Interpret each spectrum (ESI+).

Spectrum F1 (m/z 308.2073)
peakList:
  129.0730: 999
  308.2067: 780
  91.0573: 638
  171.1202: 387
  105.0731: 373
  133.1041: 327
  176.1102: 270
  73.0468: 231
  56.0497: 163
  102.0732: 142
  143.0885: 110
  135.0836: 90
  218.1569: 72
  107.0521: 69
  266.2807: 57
No annotation. Observed at 6.1 min.

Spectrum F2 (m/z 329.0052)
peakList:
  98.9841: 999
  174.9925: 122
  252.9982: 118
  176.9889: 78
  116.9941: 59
No confident match or formula. Observed at 6.5 min.

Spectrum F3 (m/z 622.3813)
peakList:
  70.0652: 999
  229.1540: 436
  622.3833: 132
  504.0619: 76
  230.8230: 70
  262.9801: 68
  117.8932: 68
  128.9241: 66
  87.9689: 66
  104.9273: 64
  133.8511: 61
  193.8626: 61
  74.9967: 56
No confident match or formula. Observed at 6.1 min.

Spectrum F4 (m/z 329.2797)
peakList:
  84.0808: 999  # C5H10N+
  329.2794: 884  # C18H37N2O3+ (precursor)
  129.1021: 402  # C6H13N2O+
  130.0861: 319  # C6H12NO2+
  147.1127: 152  # C6H15N2O2+
  57.0699: 61  # C4H9+
  84.8681: 61
  227.7403: 58
  148.0230: 55
  200.2098: 55
  101.1083: 50  # C5H13N2+
[M+H]+, C18H36N2O3, CCCCCCCCCCCC(=O)NC(CCCCN)C(=O)O, Lys-C12:0 [level 2] Ambiguous: Lauroyl Lysine fits too. Compound class: Organic acids and derivatives / Carboxylic acids and derivatives. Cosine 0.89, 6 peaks. Observed at 5.9 min.

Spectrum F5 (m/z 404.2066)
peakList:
  105.0699: 999  # C8H9+
  121.0648: 355  # C8H9O+
  387.1793: 261  # C22H27O6+ (loss of NH3)
  119.0491: 156  # C8H7O+
  93.0699: 156  # C7H9+
  69.0336: 146  # C4H5O+
  267.1225: 77  # C14H19O5+
  83.0492: 63  # C5H7O+
  120.0529: 51
  85.0284: 44  # C4H5O2+
  147.0653: 43  # C6H11O4+
  129.0546: 42  # C6H9O3+
  111.0440: 42  # C6H7O2+
Likely formula C22H26O6 ([M+NH4]+, ion C22H30NO6+). Observed at 6.3 min.
Structure candidates for C22H26O6 [M+NH4]+, most likely first: Cc1ccc(C2OC3COC(c4ccc(C)cc4)OC3C(C(O)CO)O2)cc1 47%; Cc1cccc(C2OC3COC(c4cccc(C)c4)OC3C(C(O)CO)O2)c1 6%; Cc1ccccc1C1OC2COC(c3ccccc3C)OC2C(C(O)CO)O1 5%; Cc1ccc(C2OCC(C3OC(c4ccc(C)cc4)OC3C(O)CO)O2)cc1 4%; something else 38%

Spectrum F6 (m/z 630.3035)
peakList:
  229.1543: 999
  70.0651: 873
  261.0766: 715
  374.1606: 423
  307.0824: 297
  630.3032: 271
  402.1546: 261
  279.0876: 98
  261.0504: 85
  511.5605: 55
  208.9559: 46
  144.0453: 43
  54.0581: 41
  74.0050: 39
Not annotated. Observed at 6.1 min.

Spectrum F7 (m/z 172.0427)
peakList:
  172.0426: 999  # C7H10NO2S+ (precursor)
  94.0651: 411  # C6H8N+ (loss of CH2O2S)
  144.0477: 188  # C6H10NOS+ (loss of CO)
  95.0729: 115
  148.9770: 106
  100.0215: 87  # C4H6NS+ (loss of C3H4O2)
  127.0450: 79
  98.0600: 69  # C5H8NO+ (loss of C2H2OS)
  126.0372: 41  # C6H8NS+ (loss of CH2O2)
  89.9399: 36
  125.9610: 35
  101.0055: 33  # C4H5OS+ (loss of C3H5NO)
  130.9663: 26
  81.0575: 24
  107.9502: 23
  88.0216: 22  # C3H6NS+ (loss of C4H4O2)
  85.0107: 21  # C4H5S+ (loss of C3H5NO2)
  115.0211: 17  # C5H7OS+ (loss of C2H3NO)
  97.0107: 17  # C5H5S+ (loss of C2H5NO2)
  71.9294: 15
  82.0649: 13
The ion is C7H10NO2S+. Observed at 5.8 min.

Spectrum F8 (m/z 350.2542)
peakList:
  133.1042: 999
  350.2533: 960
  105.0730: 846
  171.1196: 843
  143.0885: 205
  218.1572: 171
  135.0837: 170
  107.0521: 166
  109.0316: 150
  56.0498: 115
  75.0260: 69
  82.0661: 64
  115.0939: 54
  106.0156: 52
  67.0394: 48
Unassigned. Observed at 6.0 min.

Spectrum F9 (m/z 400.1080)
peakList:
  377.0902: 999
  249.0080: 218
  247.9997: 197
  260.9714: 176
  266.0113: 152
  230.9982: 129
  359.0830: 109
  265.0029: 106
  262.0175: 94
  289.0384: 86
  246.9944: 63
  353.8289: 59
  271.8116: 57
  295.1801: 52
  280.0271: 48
No annotation. Observed at 6.3 min.

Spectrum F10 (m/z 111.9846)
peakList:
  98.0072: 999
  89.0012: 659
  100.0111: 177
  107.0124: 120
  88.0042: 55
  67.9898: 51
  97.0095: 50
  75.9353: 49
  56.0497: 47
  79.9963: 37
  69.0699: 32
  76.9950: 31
Unknown. Observed at 6.2 min.

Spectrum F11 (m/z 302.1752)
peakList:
  302.1747: 999  # C18H24NO3+ (precursor)
  159.0679: 234  # C10H9NO+•
  201.0782: 161  # C12H11NO2+•
  176.0706: 153  # C10H10NO2+
  186.0554: 126  # C11H8NO2+
  57.0701: 67  # C4H9+
  214.0857: 47  # C13H12NO2+ (loss of C5H12O)
  256.1690: 43  # C17H22NO+ (loss of CH2O2)
  160.0755: 40  # C10H10NO+
  200.9899: 27
  136.0379: 26
  84.0169: 25
Likely formula C18H23NO3 ([M+H]+, ion C18H24NO3+). Class: Quinolines and derivatives. Observed at 6.2 min.

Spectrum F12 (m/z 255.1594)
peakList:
  195.1379: 999  # C12H19O2+ (loss of C2H4O2)
  109.1011: 236  # C8H13+
  57.0701: 197  # C4H9+
  255.1580: 176  # C14H23O4+ (precursor)
  139.0753: 109  # C8H11O2+
  149.1325: 108  # C11H17+
  151.1476: 88  # C11H19+
  137.0960: 80  # C9H13O+
  167.1430: 77  # C11H19O+ (loss of C3H4O3)
  111.0804: 70  # C7H11O+
  107.0853: 69  # C8H11+
  95.0853: 66  # C7H11+
  125.0962: 57  # C8H13O+
  135.0803: 40
  193.1591: 37
  123.1169: 36
  59.0493: 36
  83.0853: 33
  81.0700: 32
The ion is C14H23O4+. Observed at 6.1 min.

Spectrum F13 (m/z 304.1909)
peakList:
  304.1903: 999  # C18H26NO3+ (precursor)
  286.1797: 571  # C18H24NO2+ (loss of H2O)
  159.0677: 130  # C10H9NO+•
  198.0910: 81
  176.0703: 74  # C10H10NO2+
  162.0546: 48  # C9H8NO2+
  184.0759: 45
  172.0752: 35  # C11H10NO+
  174.0545: 29  # C10H8NO2+
  160.0757: 28  # C10H10NO+
  69.0698: 28  # C5H9+
  158.0594: 27  # C10H8NO+
  130.0652: 26  # C9H8N+
  55.0545: 23
  146.0601: 22
  212.1068: 21
  132.0439: 19
The ion is C18H26NO3+. Class: Quinolines and derivatives. Observed at 6.1 min.

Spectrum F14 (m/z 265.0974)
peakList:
  237.1019: 999  # C15H13N2O+ (loss of CO)
  265.0967: 404  # C16H13N2O2+ (precursor)
  220.0996: 153  # C15H12N2+•
  222.0787: 151  # C14H10N2O+•
  209.1068: 105  # C14H13N2+ (loss of C2O2)
  194.0835: 70
  205.0755: 63  # C14H9N2+ (loss of C2H4O2)
The ion is C16H13N2O2+. Observed at 6.2 min.

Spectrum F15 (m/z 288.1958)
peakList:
  288.1955: 999  # C18H26NO2+ (precursor)
  270.1849: 893  # C18H24NO+ (loss of H2O)
  159.0678: 341  # C10H9NO+•
  172.0755: 114  # C11H10NO+
  160.0755: 47  # C10H10NO+
  184.0758: 35
  186.0914: 30
The ion is C18H26NO2+. Class: Quinolines and derivatives. Observed at 5.8 min.

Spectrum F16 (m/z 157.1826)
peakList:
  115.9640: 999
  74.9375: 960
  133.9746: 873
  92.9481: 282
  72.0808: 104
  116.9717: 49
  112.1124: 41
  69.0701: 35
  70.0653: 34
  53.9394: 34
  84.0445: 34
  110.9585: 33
Unknown. Observed at 6.3 min.

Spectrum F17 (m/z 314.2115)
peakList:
  314.2111: 999  # C20H28NO2+ (precursor)
  296.2007: 642  # C20H26NO+ (loss of H2O)
  159.0677: 313  # C10H9NO+•
  72.0808: 113  # C4H10N+
  297.3345: 73
  210.0914: 65
  183.0680: 65  # C12H9NO+•
  172.0754: 63  # C11H10NO+
  160.0758: 57  # C10H10NO+
  184.0757: 54  # C12H10NO+
  67.0544: 36  # C5H7+
  188.0707: 36  # C11H10NO2+
  73.0841: 34
  196.0754: 33
  198.0913: 33  # C13H12NO+
  81.0700: 32  # C6H9+
  224.1070: 31
  95.0854: 30  # C7H11+
  55.0544: 27  # C4H7+
  197.0833: 25
  212.1068: 22
  211.0990: 20
Likely formula C20H27NO2 ([M+H]+, ion C20H28NO2+). Class: Quinolines and derivatives. Observed at 6.3 min.

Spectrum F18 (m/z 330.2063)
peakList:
  330.2059: 999  # C20H28NO3+ (precursor)
  312.1956: 242  # C20H26NO2+ (loss of H2O)
  184.0756: 130  # C12H10NO+
  159.0674: 115  # C10H9NO+•
  98.9840: 63
  69.0698: 61  # C5H9+
  204.0655: 55  # C11H10NO3+
  185.0831: 50  # C12H11NO+•
  55.0544: 40  # C4H7+
  188.0707: 39  # C11H10NO2+
  198.0919: 34  # C13H12NO+
  176.0711: 32  # C10H10NO2+
  130.0652: 29  # C9H8N+
  158.0597: 26  # C10H8NO+
  103.9382: 26
  196.0764: 25
  67.0540: 22  # C5H7+
  186.0538: 22
  57.0701: 22  # C4H9+
  313.3767: 22
  143.8309: 19
  131.1224: 19
Formula only (level 4): C20H27NO3, [M+H]+. Observed at 6.5 min.

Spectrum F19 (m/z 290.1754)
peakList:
  290.1748: 999  # C17H24NO3+ (precursor)
  189.0786: 288  # C11H11NO2+•
  160.0758: 266  # C10H10NO+
  188.0709: 64  # C11H10NO2+
  202.0865: 52  # C12H12NO2+ (loss of C5H12O)
  191.0576: 47  # C10H9NO3+•
  216.1015: 46  # C13H14NO2+ (loss of C4H10O)
  192.0649: 29  # C10H10NO3+ (loss of C7H14)
  174.0549: 27  # C10H8NO2+
  171.0677: 23
  212.1906: 23
  83.8659: 20
  157.1440: 19
  220.8322: 19
  67.0702: 19
  177.0926: 19
  259.9537: 19
  67.9630: 18
  269.0087: 18
The ion is C17H24NO3+. Class: Quinolines and derivatives. Observed at 6.2 min.

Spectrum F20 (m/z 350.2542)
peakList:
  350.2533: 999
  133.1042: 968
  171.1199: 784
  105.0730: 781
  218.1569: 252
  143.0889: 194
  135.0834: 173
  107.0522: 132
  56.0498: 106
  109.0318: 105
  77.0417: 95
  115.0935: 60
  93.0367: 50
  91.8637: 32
No annotation. Observed at 6.2 min.

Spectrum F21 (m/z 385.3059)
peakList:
  115.0865: 999  # C5H11N2O+
  70.0652: 810  # C4H8N+
  385.3062: 688  # C21H41N2O4+ (precursor)
  367.2952: 368  # C21H39N2O3+ (loss of H2O)
  116.0707: 186  # C5H10NO2+
  119.0493: 99  # C8H7O+
  81.0694: 64  # C6H9+
  133.0975: 52  # C5H13N2O2+
  105.0701: 44  # C8H9+
  172.7982: 41
  350.3283: 40
  69.0702: 39
  117.8569: 39
  213.0741: 37
  107.1296: 36
  128.9038: 36
  127.1005: 35
Likely formula C21H40N2O4 ([M+H]+, ion C21H41N2O4+). Class: Carboxylic acids and derivatives. Observed at 6.3 min.

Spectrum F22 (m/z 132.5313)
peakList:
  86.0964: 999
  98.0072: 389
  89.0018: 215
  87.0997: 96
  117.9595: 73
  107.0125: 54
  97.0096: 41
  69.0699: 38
Unassigned. Observed at 6.2 min.

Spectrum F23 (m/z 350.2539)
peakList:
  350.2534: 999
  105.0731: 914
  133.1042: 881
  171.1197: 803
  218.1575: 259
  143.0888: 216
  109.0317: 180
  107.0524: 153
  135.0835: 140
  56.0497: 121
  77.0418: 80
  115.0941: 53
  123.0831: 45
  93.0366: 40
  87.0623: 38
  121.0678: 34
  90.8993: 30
Unknown. Observed at 6.3 min.

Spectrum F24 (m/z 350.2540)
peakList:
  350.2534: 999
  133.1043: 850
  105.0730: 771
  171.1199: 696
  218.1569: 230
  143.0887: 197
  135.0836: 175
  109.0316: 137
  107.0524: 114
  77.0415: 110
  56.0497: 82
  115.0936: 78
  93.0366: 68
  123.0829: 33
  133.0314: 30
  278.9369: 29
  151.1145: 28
No confident match or formula. Observed at 6.4 min.

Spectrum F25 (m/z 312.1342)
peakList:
  266.1285: 999  # C16H16N3O+ (loss of CH2O2)
  185.0709: 991  # C11H9N2O+
  312.1339: 922  # C17H18N3O3+ (precursor)
  213.0658: 334  # C12H9N2O2+ (loss of C5H9NO)
  167.0601: 159  # C11H7N2+
  248.1178: 156  # C16H14N3+ (loss of CH2O2 + H2O)
  181.0762: 52  # C12H9N2+
Likely formula C17H17N3O3 ([M+H]+, ion C17H18N3O3+). Observed at 6.4 min.
Structure candidates for C17H17N3O3 [M+H]+, most likely first: CC(C)C(NC(=O)c1cc2c(cn1)[nH]c1ccccc12)C(=O)O 31%; CC(C)C(NC(=O)c1nccc2c1[nH]c1ccccc12)C(=O)O (in silico) 9%; something else 60%

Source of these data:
Organism: Pseudomonas aeruginosa
Instrument: Q Exactive
This injection: health: cystic fibrosis clinical isolate; medium: Lysogeny Broth (LB); strain: isolate VVP77; material: culture; extract: methanol
Dataset: P aeruginosa specialized metabolome
Accession: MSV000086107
